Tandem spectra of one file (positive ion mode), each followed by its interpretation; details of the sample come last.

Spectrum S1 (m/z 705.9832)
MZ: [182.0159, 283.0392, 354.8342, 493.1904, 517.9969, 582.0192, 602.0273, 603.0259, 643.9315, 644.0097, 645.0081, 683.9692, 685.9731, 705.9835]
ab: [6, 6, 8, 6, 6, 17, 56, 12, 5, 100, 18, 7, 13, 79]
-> Formula only (level 4): C19H22FNO20S2, [M+K]+. Retention time: 1.7 min.
Peak assignments: 354.8342 CKO15S2+; 603.0259 C17H21FKO20+ loss of C2HNS2; 643.9315 C16H15KNO20S2+ loss of C3H7F; 644.0097 C19H22FKO19S+•; 645.0081 C18H21FKNO19S+•; 685.9731 C19H21KNO20S2+ loss of HF; 705.9835 C19H22FKNO20S2+ (precursor)

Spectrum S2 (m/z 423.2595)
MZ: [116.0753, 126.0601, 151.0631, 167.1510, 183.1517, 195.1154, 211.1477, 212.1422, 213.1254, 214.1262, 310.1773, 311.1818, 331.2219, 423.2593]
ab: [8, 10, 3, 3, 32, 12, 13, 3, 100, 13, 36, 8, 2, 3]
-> Ion C21H35N4O5+, likely [M+H]+ of C21H34N4O5; structure open. Likely class: Polypeptides. Confidence 0.98. Retention time: 2.2 min.
Peak assignments: 195.1154 C10H15N2O2+; 211.1477 C16H19+; 213.1254 C10H17N2O3+; 310.1773 C15H24N3O4+ loss of C6H11NO; 423.2593 C21H35N4O5+ (precursor)
Structure candidates for C21H34N4O5 [M+H]+, most likely first: CC(C)CC(N)C(=O)N1CCCC1C(=O)N1CCCC1C(=O)N1CCCC1C(=O)O (in silico): 10%; CCC(C)C(N)C(=O)N1CCCC1C(=O)N1CCCC1C(=O)N1CCCC1C(=O)O (in silico): 9%; not listed: 81%

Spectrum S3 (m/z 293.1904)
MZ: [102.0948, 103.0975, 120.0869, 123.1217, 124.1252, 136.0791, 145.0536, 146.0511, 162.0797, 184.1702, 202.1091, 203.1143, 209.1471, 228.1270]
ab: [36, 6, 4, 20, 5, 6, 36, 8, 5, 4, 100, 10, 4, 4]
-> Unassigned. Retention time: 2.6 min.

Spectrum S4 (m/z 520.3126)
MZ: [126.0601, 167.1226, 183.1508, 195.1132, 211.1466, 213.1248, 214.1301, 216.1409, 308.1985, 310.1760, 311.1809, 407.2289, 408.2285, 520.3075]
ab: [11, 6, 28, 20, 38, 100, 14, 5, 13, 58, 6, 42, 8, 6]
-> Ion C26H42N5O6+, likely [M+H]+ of C26H41N5O6; structure open. Confidence 0.95. Retention time: 2.7 min.
Peak assignments: 183.1508 C10H19N2O+; 195.1132 C10H15N2O2+; 211.1466 C11H19N2O2+; 213.1248 C10H17N2O3+; 216.1409 C14H18NO+; 308.1985 C16H26N3O3+; 407.2289 C20H31N4O5+ loss of C6H11NO
Structure candidates for C26H41N5O6 [M+H]+, most likely first: CCC(C)C(N)C(=O)N1CCCC1C(=O)N1CCCC1C(=O)N1CCCC1C(=O)N1CCCC1C(=O)O (in silico): 12%; CC(C)CC(N)C(=O)N1CCCC1C(=O)N1CCCC1C(=O)N1CCCC1C(=O)N1CCCC1C(=O)O (in silico): 8%; not listed: 80%

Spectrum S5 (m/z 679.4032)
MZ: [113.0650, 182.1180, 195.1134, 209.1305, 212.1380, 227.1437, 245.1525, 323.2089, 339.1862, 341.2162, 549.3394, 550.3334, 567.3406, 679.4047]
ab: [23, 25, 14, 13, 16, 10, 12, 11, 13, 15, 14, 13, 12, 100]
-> No confident match or formula. Retention time: 2.7 min.

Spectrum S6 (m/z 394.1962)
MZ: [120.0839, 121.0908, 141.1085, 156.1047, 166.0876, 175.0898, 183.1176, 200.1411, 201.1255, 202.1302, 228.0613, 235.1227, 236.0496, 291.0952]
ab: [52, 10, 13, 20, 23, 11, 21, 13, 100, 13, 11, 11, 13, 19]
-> Ion C19H28N3O6+, likely [M+H]+ of C19H27N3O6; structure open. Confidence 0.92. Retention time: 3.1 min.
Peak assignments: 166.0876 C9H12NO2+; 183.1176 C14H15+; 200.1411 C9H18N3O2+ loss of C10H10O4; 201.1255 C9H17N2O3+ loss of C10H11NO3; 228.0613 C8H10N3O5+ loss of C11H18O; 235.1227 C16H15N2+ loss of C3H13NO6

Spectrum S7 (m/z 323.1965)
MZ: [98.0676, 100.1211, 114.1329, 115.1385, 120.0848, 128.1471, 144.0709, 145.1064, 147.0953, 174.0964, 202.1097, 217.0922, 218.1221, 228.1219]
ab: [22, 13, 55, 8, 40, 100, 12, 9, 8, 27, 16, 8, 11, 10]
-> Unknown. Retention time: 3.3 min.

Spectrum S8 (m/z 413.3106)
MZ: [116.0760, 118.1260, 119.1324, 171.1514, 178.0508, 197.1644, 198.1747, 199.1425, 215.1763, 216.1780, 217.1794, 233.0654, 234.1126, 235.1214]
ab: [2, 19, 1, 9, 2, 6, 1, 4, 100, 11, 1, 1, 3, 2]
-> Ion C21H41N4O4+, likely [M+H]+ of C21H40N4O4; structure open. Confidence 0.99. Retention time: 3.3 min.
Peak assignments: 171.1514 C9H19N2O+; 197.1644 C11H21N2O+; 215.1763 C11H23N2O2+ loss of C10H18N2O2

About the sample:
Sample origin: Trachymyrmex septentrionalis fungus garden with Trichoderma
Mass spectrometer: impact
Sample metadata: extract: dichloromethane-methanol 2:1; treatment: Trichoderma sp. JKS1921; material: fungus garden
Project: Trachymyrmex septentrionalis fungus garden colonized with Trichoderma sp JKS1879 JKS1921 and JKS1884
Keywords: Fungus garden, Trichoderma
